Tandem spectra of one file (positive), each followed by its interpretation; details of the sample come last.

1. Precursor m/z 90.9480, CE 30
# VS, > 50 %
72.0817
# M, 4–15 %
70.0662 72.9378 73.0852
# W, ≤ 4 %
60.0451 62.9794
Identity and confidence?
Unassigned. RT = 2.8 min

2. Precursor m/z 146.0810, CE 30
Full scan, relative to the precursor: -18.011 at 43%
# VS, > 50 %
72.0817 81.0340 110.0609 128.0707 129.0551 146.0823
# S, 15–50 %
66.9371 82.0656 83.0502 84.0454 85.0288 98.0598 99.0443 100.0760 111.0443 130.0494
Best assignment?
Composition C6H12NO3+; not identified further. RT = 2.1 min.
Assigned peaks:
- 72.0817 C4H10N+ (C2H2O3 lost)
- 81.0340 C5H5O+ (CH7NO2 lost)
- 82.0656 C5H8N+ (CH2O2 + H2O lost)
- 83.0502 C5H7O+ (CH5NO2 lost)
- 84.0454 C4H6NO+ (C2H6O2 lost)
- 85.0288 C4H5O2+ (C2H7NO lost)
- 98.0598 C5H8NO+ (CH4O2 lost)
- 99.0443 C5H7O2+ (CH5NO lost)
- 100.0760 C5H10NO+ (CH2O2 lost)
- 110.0609 C6H8NO+ (2 H2O lost)
- 111.0443 C6H7O2+ (H2O + NH3 lost)
- 128.0707 C6H10NO2+ (H2O lost)
- 129.0551 C6H9O3+ (NH3 lost)
- 130.0494 C5H8NO3+ (CH4 lost)
- 146.0823 C6H12NO3+ precursor

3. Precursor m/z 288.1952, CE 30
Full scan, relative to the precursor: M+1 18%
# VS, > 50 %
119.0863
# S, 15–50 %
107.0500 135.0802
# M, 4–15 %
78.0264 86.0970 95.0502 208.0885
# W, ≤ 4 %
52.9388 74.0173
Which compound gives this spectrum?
C18H26NO2+; most likely C18H22O2 as [M+NH4]+. No structure assigned. Likely class: Benzene and substituted derivatives. RT = 2.5 min.
Ranked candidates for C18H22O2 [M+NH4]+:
- Dicumyl peroxide, CC(C)(OOC(C)(C)c1ccccc1)c1ccccc1 0.10
- other 0.90
Assigned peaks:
- 95.0502 C6H7O+
- 107.0500 C7H7O+
- 119.0863 C9H11+
- 135.0802 C9H11O+

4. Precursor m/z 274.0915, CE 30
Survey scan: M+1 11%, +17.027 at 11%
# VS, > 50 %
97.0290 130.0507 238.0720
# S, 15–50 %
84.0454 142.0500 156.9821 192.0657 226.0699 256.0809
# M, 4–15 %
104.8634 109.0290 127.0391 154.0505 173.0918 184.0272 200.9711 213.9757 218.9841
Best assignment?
Composition C11H16NO7+; not identified further. Likely class: Carboxylic acids and derivatives. RT = 2.0 min.
Ranked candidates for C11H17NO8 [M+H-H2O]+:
- N-Fructosyl pyroglutamate, O=C(O)C1CCC(=O)N1CC1(O)OC(CO)C(O)C1O 0.12
- O=C(O)C1CCC(=O)N1CC1(O)OCC(O)C(O)C1O 0.07
- O=C(CN1C(=O)CCC1C(=O)O)C(O)C(O)C(O)CO 0.04
- other 0.77
Assigned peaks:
- 84.0454 C4H6NO+
- 97.0290 C5H5O2+
- 109.0290 C6H5O2+
- 127.0391 C6H7O3+
- 130.0507 C5H8NO3+
- 142.0500 C6H8NO3+
- 154.0505 C7H8NO3+
- 192.0657 C10H10NO3+ (CH6O4 lost)
- 238.0720 C11H12NO5+ (2 H2O lost)

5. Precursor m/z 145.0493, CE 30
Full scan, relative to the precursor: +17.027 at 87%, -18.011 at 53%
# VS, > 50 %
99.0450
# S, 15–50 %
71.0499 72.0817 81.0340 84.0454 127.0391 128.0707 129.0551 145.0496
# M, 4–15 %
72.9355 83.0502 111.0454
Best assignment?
Composition C6H9O4+; not identified further. May be an in-source fragment. RT = 2.1 min.
Assigned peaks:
- 71.0499 C4H7O+ (C2H2O3 lost)
- 81.0340 C5H5O+ (CH2O2 + H2O lost)
- 83.0502 C5H7O+ (CH2O3 lost)
- 99.0450 C5H7O2+ (CH2O2 lost)
- 127.0391 C6H7O3+ (H2O lost)
- 145.0496 C6H9O4+ precursor

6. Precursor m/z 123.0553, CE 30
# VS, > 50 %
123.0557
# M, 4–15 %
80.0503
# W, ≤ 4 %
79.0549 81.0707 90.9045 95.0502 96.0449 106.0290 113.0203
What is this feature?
Composition C6H7N2O+; not identified further. Likely class: Pyridines and derivatives. RT = 2.5 min.
Assigned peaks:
- 80.0503 C5H6N+ (HNCO lost)
- 96.0449 C5H6NO+ (HCN lost)
- 106.0290 C6H4NO+ (NH3 lost)
- 123.0557 C6H7N2O+ precursor

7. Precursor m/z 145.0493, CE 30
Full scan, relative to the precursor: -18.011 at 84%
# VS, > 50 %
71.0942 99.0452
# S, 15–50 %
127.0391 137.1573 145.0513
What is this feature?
Composition C6H9O4+; not identified further. May be an in-source fragment. RT = 2.6 min.
Assigned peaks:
- 99.0452 C5H7O2+ (CH2O2 lost)
- 127.0391 C6H7O3+ (H2O lost)
- 145.0513 C6H9O4+ precursor

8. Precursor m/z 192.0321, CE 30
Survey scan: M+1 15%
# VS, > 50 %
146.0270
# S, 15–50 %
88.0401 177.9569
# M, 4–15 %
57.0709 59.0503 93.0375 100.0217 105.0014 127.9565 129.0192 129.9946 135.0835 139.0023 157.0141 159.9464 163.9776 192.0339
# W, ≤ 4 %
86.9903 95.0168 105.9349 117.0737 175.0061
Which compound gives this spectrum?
C6H10NO4S+; most likely C6H9NO4S as [M+H]+. No structure assigned. Likely class: Carboxylic acids and derivatives. RT = 1.9 min.
Ranked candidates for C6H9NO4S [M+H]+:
- 2-methyl-1,3-thiazolidine-2,4-dicarboxylic acid, CC1(C(=O)O)NC(C(=O)O)CS1 0.29
- thiomorpholine-3,5-dicarboxylic acid, O=C(O)C1CSCC(C(=O)O)N1 0.06
- 2-(carboxymethyl)-1,3-thiazolidine-4-carboxylic acid, O=C(O)CC1NC(C(=O)O)CS1 0.06
- other 0.59
Assigned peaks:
- 57.0709 C4H9+
- 59.0503 C3H7O+
- 88.0401 C3H6NO2+
- 93.0375 C3H9OS+ (C3HNO3 lost)
- 100.0217 C4H6NS+ (C2H4O4 lost)
- 105.0014 C3H5O2S+ (C3H5NO2 lost)
- 129.0192 C5H5O4+ (CH5NS lost)
- 146.0270 C5H8NO2S+ (CH2O2 lost)
- 192.0339 C6H10NO4S+ precursor

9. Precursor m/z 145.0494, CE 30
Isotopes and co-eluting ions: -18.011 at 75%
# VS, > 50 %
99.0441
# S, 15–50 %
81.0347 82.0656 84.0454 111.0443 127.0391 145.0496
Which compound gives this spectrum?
Composition C6H9O4+; not identified further. May be an in-source fragment. RT = 2.4 min.
Assigned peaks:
- 81.0347 C5H5O+ (CH2O2 + H2O lost)
- 99.0441 C5H7O2+ (CH2O2 lost)
- 127.0391 C6H7O3+ (H2O lost)
- 145.0496 C6H9O4+ precursor

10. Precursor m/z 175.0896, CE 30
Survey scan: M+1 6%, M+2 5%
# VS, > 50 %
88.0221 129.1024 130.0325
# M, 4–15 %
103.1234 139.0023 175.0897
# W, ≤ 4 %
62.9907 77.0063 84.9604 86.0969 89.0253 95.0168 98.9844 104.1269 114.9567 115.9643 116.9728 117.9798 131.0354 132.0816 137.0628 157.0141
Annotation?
Composition C7H15N2OS+; not identified further. RT = 2.0 min.
Ranked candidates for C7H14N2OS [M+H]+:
- N,N-dimethylmorpholine-4-carbothioamide, CN(C)C(=S)N1CCOCC1 0.06
- S-(2-aminoethyl) pyrrolidine-2-carbothioate, NCCSC(=O)C1CCCN1 0.04
- other 0.90
Assigned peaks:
- 88.0221 C3H6NS+ (C4H9NO lost)
- 103.1234 C5H15N2+ (C2OS lost)
- 129.1024 C6H13N2O+ (CH2S lost)
- 130.0325 C5H8NOS+ (C2H7N lost)
- 175.0897 C7H15N2OS+ precursor

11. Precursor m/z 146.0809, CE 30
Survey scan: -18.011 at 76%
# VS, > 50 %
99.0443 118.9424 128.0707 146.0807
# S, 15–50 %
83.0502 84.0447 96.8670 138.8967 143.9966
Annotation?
Composition C6H12NO3+; not identified further. RT = 2.8 min.
Ranked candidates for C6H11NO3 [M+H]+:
- adipamic acid, NC(=O)CCCCC(=O)O 0.12
- 4-amino-5-oxohexanoic acid, CC(=O)C(N)CCC(=O)O 0.04
- 2-(aminomethyl)-5-oxopentanoic acid, NCC(CCC=O)C(=O)O 0.03
- other 0.81
Assigned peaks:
- 83.0502 C5H7O+ (CH5NO2 lost)
- 84.0447 C4H6NO+ (C2H6O2 lost)
- 99.0443 C5H7O2+ (CH5NO lost)
- 128.0707 C6H10NO2+ (H2O lost)
- 146.0807 C6H12NO3+ precursor

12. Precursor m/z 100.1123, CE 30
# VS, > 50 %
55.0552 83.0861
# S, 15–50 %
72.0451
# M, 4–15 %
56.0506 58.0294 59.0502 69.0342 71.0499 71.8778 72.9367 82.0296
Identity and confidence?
C6H14N+; most likely C6H13N as [M+H]+. No structure assigned. RT = 2.7 min.
Ranked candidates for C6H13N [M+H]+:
- Cyclohexylamine, NC1CCCCC1 0.27
- other 0.73
Assigned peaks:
- 55.0552 C4H7+ (C2H7N lost)
- 56.0506 C3H6N+ (C3H8 lost)
- 83.0861 C6H11+ (NH3 lost)

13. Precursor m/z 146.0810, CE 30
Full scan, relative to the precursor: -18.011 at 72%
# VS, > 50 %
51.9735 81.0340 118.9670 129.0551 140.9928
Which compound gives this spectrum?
Composition C6H12NO3+; not identified further. RT = 2.5 min.
Assigned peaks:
- 81.0340 C5H5O+ (CH7NO2 lost)
- 129.0551 C6H9O3+ (NH3 lost)

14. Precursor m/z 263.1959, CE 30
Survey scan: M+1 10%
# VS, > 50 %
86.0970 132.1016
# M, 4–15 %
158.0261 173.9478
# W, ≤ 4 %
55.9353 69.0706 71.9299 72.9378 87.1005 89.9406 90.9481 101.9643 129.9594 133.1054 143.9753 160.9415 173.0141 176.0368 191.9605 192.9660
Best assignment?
Composition C12H27N2O4+; not identified further. Likely class: Carboxylic acids and derivatives. RT = 2.4 min.
Assigned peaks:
- 86.0970 C5H12N+
- 132.1016 C6H14NO2+

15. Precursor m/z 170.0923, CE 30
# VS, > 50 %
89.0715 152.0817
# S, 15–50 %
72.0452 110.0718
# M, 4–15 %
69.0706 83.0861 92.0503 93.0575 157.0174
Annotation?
Unknown. RT = 2.8 min

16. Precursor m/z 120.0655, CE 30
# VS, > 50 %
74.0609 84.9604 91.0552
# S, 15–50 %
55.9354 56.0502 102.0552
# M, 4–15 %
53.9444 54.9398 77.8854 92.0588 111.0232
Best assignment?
C4H10NO3+; most likely C4H9NO3 as [M+H]+. No structure assigned. Likely class: Carboxylic acids and derivatives. RT = 2.6 min.
Ranked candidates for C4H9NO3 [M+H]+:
- threonine, CC(O)C(N)C(=O)O 0.40
- Homoserine, NC(CCO)C(=O)O 0.04
- other 0.56
Assigned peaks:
- 56.0502 C3H6N+ (CH2O2 + H2O lost)
- 74.0609 C3H8NO+ (CH2O2 lost)
- 102.0552 C4H8NO2+ (H2O lost)

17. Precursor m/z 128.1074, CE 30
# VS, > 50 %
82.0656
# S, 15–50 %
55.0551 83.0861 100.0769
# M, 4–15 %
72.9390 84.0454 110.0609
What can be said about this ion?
Composition C7H14NO+; not identified further. RT = 2.7 min.
Assigned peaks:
- 55.0551 C4H7+ (C3H7NO lost)
- 82.0656 C5H8N+ (C2H6O lost)
- 83.0861 C6H11+ (CH3NO lost)
- 84.0454 C4H6NO+ (C3H8 lost)
- 100.0769 C5H10NO+ (C2H4 lost)

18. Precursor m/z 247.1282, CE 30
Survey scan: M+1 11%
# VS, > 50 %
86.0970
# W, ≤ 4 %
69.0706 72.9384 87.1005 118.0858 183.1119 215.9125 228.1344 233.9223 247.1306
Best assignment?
C10H19N2O5+; most likely C10H18N2O5 as [M+H]+. No structure assigned. Likely class: Carboxylic acids and derivatives. RT = 2.3 min.
Ranked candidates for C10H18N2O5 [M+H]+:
- Ile-Asp, CCC(C)C(N)C(=O)NC(CC(=O)O)C(=O)O 0.39
- Leu-Asp, CC(C)CC(N)C(=O)NC(CC(=O)O)C(=O)O 0.06
- other 0.55
Assigned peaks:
- 86.0970 C5H12N+
- 247.1306 C10H19N2O5+ precursor

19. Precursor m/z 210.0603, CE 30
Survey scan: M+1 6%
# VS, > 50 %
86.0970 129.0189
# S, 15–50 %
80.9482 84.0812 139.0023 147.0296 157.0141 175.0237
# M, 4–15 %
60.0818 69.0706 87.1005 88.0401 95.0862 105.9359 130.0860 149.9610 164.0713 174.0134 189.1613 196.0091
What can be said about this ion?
Composition C6H12NO7+; not identified further. Likely class: Carboxylic acids and derivatives. RT = 1.9 min.
Assigned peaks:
- 69.0706 C5H9+
- 129.0189 C5H5O4+ (CH7NO3 lost)
- 147.0296 C5H7O5+ (CH5NO2 lost)
- 157.0141 C6H5O5+ (2 H2O + NH3 lost)
- 175.0237 C6H7O6+ (H2O + NH3 lost)

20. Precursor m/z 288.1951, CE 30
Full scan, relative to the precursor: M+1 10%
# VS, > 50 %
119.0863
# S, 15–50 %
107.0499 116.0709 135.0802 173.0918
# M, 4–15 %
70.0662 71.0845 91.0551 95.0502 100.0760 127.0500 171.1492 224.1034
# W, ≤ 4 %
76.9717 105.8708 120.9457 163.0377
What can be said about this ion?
Composition C18H26NO2+; not identified further. Likely class: Benzene and substituted derivatives. RT = 2.3 min.
Assigned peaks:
- 91.0551 C7H7+
- 95.0502 C6H7O+
- 107.0499 C7H7O+
- 119.0863 C9H11+
- 135.0802 C9H11O+

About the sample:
Source: Homo sapiens
MS platform: Agilent 6545 QTOF
This injection: material: breast cancer cells; genotype: KDM2B knockdown (shKDM2B); strain: MDA-MB-231; extract: 80% methanol; chromatography: Reversed phase; Agilent InfityLab Poroshell 120 SB-C18 (100 x 2.1mm, 2.7um)
Data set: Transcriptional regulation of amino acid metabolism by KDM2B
